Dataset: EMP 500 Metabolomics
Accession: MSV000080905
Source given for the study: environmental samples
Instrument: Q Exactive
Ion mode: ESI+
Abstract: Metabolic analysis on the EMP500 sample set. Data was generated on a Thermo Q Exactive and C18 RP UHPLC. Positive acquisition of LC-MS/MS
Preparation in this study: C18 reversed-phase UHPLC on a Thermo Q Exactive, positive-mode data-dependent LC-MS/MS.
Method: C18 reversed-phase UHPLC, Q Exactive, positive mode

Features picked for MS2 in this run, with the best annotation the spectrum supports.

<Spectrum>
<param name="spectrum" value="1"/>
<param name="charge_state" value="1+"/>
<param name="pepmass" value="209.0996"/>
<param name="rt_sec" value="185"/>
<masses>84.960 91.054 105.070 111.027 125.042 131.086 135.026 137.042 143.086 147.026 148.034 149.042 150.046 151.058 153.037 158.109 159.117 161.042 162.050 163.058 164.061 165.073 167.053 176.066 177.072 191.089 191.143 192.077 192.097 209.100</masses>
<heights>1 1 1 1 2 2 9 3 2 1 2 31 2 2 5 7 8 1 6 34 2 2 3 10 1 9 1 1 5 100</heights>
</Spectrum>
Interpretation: Composition C12H17OS+; not identified further. Confidence 0.99.
Assigned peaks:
- m/z 105.070 C8H9+
- m/z 125.042 C7H9S+ loss of C5H8O
- m/z 131.086 C10H11+ loss of C2H6OS
- m/z 135.026 C8H7S+ loss of C4H10O
- m/z 137.042 C8H9S+ loss of C4H8O
- m/z 143.086 C11H11+ loss of CH6OS
- m/z 149.042 C9H9S+ loss of C3H8O
- m/z 151.058 C9H11S+ loss of C3H6O
- m/z 153.037 C8H9OS+ loss of C4H8
- m/z 158.109 C12H14+•
- m/z 159.117 C12H15+ loss of H2OS
- m/z 162.050 C10H10S+•
- m/z 163.058 C10H11S+ loss of C2H6O
- m/z 165.073 C10H13S+ loss of C2H4O
- m/z 167.053 C9H11OS+ loss of C3H6
- m/z 176.066 C11H12S+•
- m/z 191.089 C12H15S+ loss of H2O
- m/z 192.097 C12H16S+•
- m/z 209.100 precursor

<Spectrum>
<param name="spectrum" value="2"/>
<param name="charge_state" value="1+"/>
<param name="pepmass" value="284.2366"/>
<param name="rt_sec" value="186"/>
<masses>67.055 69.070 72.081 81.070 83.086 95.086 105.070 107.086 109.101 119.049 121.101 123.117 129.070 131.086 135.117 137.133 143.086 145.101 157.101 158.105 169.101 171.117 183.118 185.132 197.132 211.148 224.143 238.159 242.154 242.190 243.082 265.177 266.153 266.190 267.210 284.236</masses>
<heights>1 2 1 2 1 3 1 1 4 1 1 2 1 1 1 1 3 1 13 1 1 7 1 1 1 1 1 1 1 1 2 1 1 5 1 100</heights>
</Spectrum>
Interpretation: Composition C20H30N+; not identified further. Confidence 0.99.
Assigned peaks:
- m/z 67.055 C5H7+
- m/z 69.070 C5H9+
- m/z 72.081 C4H10N+
- m/z 81.070 C6H9+
- m/z 83.086 C6H11+
- m/z 95.086 C7H11+
- m/z 105.070 C8H9+
- m/z 109.101 C8H13+
- m/z 121.101 C9H13+
- m/z 123.117 C9H15+
- m/z 129.070 C10H9+
- m/z 131.086 C10H11+
- m/z 135.117 C10H15+
- m/z 137.133 C10H17+
- m/z 143.086 C11H11+
- m/z 145.101 C11H13+
- m/z 157.101 C12H13+
- m/z 169.101 C13H13+
- m/z 171.117 C13H15+
- m/z 183.118 C14H15+
- m/z 185.132 C14H17+ loss of C6H13N
- m/z 197.132 C15H17+ loss of C5H13N
- m/z 211.148 C16H19+ loss of C4H11N
- m/z 242.190 C17H24N+ loss of C3H6
- m/z 267.210 C20H27+ loss of NH3
- m/z 284.236 precursor

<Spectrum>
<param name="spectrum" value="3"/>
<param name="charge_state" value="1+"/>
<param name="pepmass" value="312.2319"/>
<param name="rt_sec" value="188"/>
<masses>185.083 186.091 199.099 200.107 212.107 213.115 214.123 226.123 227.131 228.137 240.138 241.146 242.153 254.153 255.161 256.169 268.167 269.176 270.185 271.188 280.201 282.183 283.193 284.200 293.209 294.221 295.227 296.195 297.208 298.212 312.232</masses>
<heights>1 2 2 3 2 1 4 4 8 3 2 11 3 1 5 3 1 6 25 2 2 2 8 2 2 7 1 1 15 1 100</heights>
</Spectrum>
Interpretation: Ion C21H30NO+, likely [M+H]+ of C21H29NO; structure open. Confidence 0.85.
Assigned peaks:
- m/z 186.091 C12H12NO+
- m/z 200.107 C13H14NO+
- m/z 212.107 C14H14NO+
- m/z 214.123 C14H16NO+ loss of C7H14
- m/z 226.123 C15H16NO+ loss of C6H14
- m/z 227.131 C15H17NO+•
- m/z 228.137 C15H18NO+ loss of C6H12
- m/z 240.138 C16H18NO+ loss of C5H12
- m/z 241.146 C16H19NO+•
- m/z 242.153 C16H20NO+ loss of C5H10
- m/z 254.153 C17H20NO+ loss of C4H10
- m/z 255.161 C17H21NO+•
- m/z 256.169 C17H22NO+ loss of C4H8
- m/z 269.176 C18H23NO+•
- m/z 270.185 C18H24NO+ loss of C3H6
- m/z 283.193 C19H25NO+•
- m/z 284.200 C19H26NO+ loss of C2H4
- m/z 294.221 C21H28N+ loss of H2O
- m/z 297.208 C20H27NO+•
- m/z 312.232 precursor

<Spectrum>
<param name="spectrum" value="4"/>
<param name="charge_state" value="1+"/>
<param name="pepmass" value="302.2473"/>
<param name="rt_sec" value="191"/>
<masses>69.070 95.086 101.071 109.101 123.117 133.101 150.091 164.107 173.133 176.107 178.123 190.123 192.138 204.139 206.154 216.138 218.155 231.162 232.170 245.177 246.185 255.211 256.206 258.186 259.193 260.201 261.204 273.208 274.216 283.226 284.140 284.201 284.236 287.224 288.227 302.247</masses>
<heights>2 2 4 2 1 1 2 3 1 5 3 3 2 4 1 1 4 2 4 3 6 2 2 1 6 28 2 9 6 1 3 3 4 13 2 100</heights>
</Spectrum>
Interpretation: Composition C20H32NO+; not identified further. Confidence 0.98.
Assigned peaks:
- m/z 69.070 C5H9+
- m/z 95.086 C7H11+
- m/z 109.101 C8H13+
- m/z 123.117 C9H15+
- m/z 133.101 C10H13+
- m/z 150.091 C9H12NO+
- m/z 164.107 C10H14NO+
- m/z 173.133 C13H17+
- m/z 176.107 C11H14NO+
- m/z 178.123 C11H16NO+
- m/z 190.123 C12H16NO+
- m/z 192.138 C12H18NO+
- m/z 204.139 C13H18NO+ loss of C7H14
- m/z 206.154 C13H20NO+ loss of C7H12
- m/z 216.138 C14H18NO+ loss of C6H14
- m/z 218.155 C14H20NO+ loss of C6H12
- m/z 232.170 C15H22NO+ loss of C5H10
- m/z 245.177 C16H23NO+•
- m/z 246.185 C16H24NO+ loss of C4H8
- m/z 255.211 C19H27+ loss of CH5NO
- m/z 256.206 C18H26N+ loss of C2H6O
- m/z 258.186 C17H24NO+ loss of C3H8
- m/z 259.193 C17H25NO+•
- m/z 260.201 C17H26NO+ loss of C3H6
- m/z 273.208 C18H27NO+•
- m/z 274.216 C18H28NO+ loss of C2H4
- m/z 284.236 C20H30N+ loss of H2O
- m/z 287.224 C19H29NO+•
- m/z 302.247 precursor

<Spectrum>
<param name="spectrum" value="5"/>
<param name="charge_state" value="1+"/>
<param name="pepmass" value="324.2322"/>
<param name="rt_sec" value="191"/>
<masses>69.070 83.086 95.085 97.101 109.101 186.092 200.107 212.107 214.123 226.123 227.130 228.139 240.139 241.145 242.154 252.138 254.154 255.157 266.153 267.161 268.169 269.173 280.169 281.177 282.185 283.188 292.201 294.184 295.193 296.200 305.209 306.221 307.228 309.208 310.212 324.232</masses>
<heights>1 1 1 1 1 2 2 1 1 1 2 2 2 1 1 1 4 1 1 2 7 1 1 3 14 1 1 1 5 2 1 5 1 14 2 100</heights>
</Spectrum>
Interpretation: Composition C22H30NO+; not identified further. Confidence 0.99.
Assigned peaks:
- m/z 69.070 C5H9+
- m/z 83.086 C6H11+
- m/z 95.085 C7H11+
- m/z 97.101 C7H13+
- m/z 109.101 C8H13+
- m/z 186.092 C12H12NO+
- m/z 200.107 C13H14NO+
- m/z 212.107 C14H14NO+
- m/z 214.123 C14H16NO+
- m/z 226.123 C15H16NO+ loss of C7H14
- m/z 227.130 C15H17NO+•
- m/z 228.139 C15H18NO+ loss of C7H12
- m/z 240.139 C16H18NO+ loss of C6H12
- m/z 242.154 C16H20NO+ loss of C6H10
- m/z 252.138 C17H18NO+ loss of C5H12
- m/z 254.154 C17H20NO+ loss of C5H10
- m/z 266.153 C18H20NO+ loss of C4H10
- m/z 267.161 C18H21NO+•
- m/z 268.169 C18H22NO+ loss of C4H8
- m/z 280.169 C19H22NO+ loss of C3H8
- m/z 281.177 C19H23NO+•
- m/z 282.185 C19H24NO+ loss of C3H6
- m/z 295.193 C20H25NO+•
- m/z 296.200 C20H26NO+ loss of C2H4
- m/z 306.221 C22H28N+ loss of H2O
- m/z 309.208 C21H27NO+•
- m/z 324.232 precursor
